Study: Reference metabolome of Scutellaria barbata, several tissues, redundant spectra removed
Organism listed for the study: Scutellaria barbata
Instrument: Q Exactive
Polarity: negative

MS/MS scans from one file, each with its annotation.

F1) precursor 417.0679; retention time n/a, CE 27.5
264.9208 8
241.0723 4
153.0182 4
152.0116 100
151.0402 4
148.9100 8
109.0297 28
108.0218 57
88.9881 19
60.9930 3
Tentative composition C16H17O13-. Estimated probability 0.60.
Peak formulas, by exact mass: 88.9881 C2HO4-; 108.0218 C6H4O2-•; 109.0297 C6H5O2-; 152.0116 C7H4O4-•

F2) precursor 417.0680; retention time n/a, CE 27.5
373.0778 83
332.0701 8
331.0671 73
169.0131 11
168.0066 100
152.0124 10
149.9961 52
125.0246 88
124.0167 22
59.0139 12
Likely formula C16H18O13 ([M-H]-, ion C16H17O13-). Estimated probability 0.99.
Peak formulas, by exact mass: 59.0139 C2H3O2-; 124.0167 C6H4O3-•; 125.0246 C6H5O3-; 168.0066 C7H4O5-•; 331.0671 C13H15O10-; 373.0778 C15H17O11-

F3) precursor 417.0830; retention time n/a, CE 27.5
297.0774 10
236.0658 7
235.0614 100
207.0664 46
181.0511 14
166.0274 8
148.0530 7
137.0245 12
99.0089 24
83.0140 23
Likely formula C20H18O10 ([M-H]-, ion C20H17O10-). Estimated probability 0.94.
Peak formulas, by exact mass: 83.0140 C4H3O2-; 99.0089 C4H3O3-; 137.0245 C7H5O3-; 181.0511 C9H9O4-; 207.0664 C11H11O4-; 235.0614 C12H11O5-; 297.0774 C17H13O5-

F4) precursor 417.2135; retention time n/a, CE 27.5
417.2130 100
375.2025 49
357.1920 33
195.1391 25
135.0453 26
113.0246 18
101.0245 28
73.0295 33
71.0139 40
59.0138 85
The ion is C20H33O9-. Likely class: Fatty Acyls. Estimated probability 1.00.
Peak formulas, by exact mass: 59.0138 C2H3O2-; 71.0139 C3H3O2-; 73.0295 C3H5O2-; 101.0245 C4H5O3-; 113.0246 C5H5O3-; 135.0453 C8H7O2-; 195.1391 C12H19O2-; 357.1920 C18H29O7-; 375.2025 C18H31O8-; 417.2130 C20H33O9- (precursor)

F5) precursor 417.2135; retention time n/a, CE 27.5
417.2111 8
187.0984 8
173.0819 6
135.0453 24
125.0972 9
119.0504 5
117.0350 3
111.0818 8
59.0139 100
The ion is C20H33O9-. Estimated probability 1.00.
Peak formulas, by exact mass: 59.0139 C2H3O2-; 111.0818 C7H11O-; 119.0504 C8H7O-; 125.0972 C8H13O-; 135.0453 C8H7O2-; 173.0819 C8H13O4-; 187.0984 C9H15O4-; 417.2111 C20H33O9- (precursor)

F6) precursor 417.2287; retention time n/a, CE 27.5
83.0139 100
The ion is C24H33O6-. Estimated probability 0.94.
Peak formulas, by exact mass: 83.0139 C4H3O2-
Candidates for C24H34O6 [M-H]-, with the chance of each: 37% Cc1ccc(C2C(C(=O)OCC(C)C)C(=O)CC(C)(O)C2C(=O)OCC(C)C)cc1; 63% other

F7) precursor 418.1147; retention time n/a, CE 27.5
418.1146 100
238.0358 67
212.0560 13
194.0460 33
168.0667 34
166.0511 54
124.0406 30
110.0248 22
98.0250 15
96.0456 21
Likely formula C20H21NO9 ([M-H]-, ion C20H20NO9-). Estimated probability 0.77.
Peak formulas, by exact mass: 96.0456 C5H6NO-; 98.0250 C4H4NO2-; 110.0248 C5H4NO2-; 124.0406 C6H6NO2-; 166.0511 C8H8NO3-; 168.0667 C8H10NO3-; 194.0460 C9H8NO4-; 212.0560 C9H10NO5-; 238.0358 C10H8NO6-; 418.1146 C20H20NO9- (precursor)

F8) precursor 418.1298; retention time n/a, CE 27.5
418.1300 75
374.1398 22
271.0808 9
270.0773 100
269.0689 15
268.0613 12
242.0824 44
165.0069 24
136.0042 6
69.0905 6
Likely formula C24H21NO6 ([M-H]-, ion C24H20NO6-). Estimated probability 0.99.
Peak formulas, by exact mass: 242.0824 C14H12NO3-; 268.0613 C15H10NO4-; 269.0689 C15H11NO4-•; 270.0773 C15H12NO4-; 374.1398 C23H20NO4-; 418.1300 C24H20NO6- (precursor)

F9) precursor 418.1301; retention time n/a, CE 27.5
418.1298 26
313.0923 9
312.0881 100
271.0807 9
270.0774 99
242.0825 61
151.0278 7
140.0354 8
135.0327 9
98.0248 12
Likely formula C24H21NO6 ([M-H]-, ion C24H20NO6-). Estimated probability 0.96.
Peak formulas, by exact mass: 98.0248 C4H4NO2-; 140.0354 C6H6NO3-; 242.0825 C14H12NO3-; 270.0774 C15H12NO4-; 312.0881 C17H14NO5-; 418.1298 C24H20NO6- (precursor)

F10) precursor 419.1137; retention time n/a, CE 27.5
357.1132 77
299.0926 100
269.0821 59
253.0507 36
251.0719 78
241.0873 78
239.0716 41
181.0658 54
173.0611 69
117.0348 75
Tentative composition C24H19O7-. Estimated probability 0.87.
Peak formulas, by exact mass: 117.0348 C8H5O-; 173.0611 C11H9O2-; 181.0658 C13H9O-; 239.0716 C15H11O3-; 241.0873 C15H13O3-; 251.0719 C16H11O3-; 253.0507 C15H9O4-; 269.0821 C16H13O4-; 299.0926 C17H15O5-; 357.1132 C23H17O4-

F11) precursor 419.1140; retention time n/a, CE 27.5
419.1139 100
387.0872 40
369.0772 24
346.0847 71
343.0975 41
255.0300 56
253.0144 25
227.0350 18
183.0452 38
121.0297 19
The ion is C24H19O7-. Estimated probability 0.98.
Peak formulas, by exact mass: 121.0297 C7H5O2-; 183.0452 C12H7O2-; 227.0350 C13H7O4-; 343.0975 C22H15O4-; 346.0847 C21H14O5-•; 369.0772 C23H13O5-; 387.0872 C23H15O6-; 419.1139 C24H19O7- (precursor)

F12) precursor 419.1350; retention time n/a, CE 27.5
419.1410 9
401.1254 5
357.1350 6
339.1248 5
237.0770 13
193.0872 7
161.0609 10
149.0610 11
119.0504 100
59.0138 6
Likely formula C21H24O9 ([M-H]-, ion C21H23O9-). Estimated probability 0.98.
Peak formulas, by exact mass: 59.0138 C2H3O2-; 119.0504 C8H7O-; 149.0610 C9H9O2-; 161.0609 C10H9O2-; 193.0872 C11H13O3-; 237.0770 C12H13O5-; 339.1248 C20H19O5-; 357.1350 C20H21O6-; 401.1254 C21H21O8-
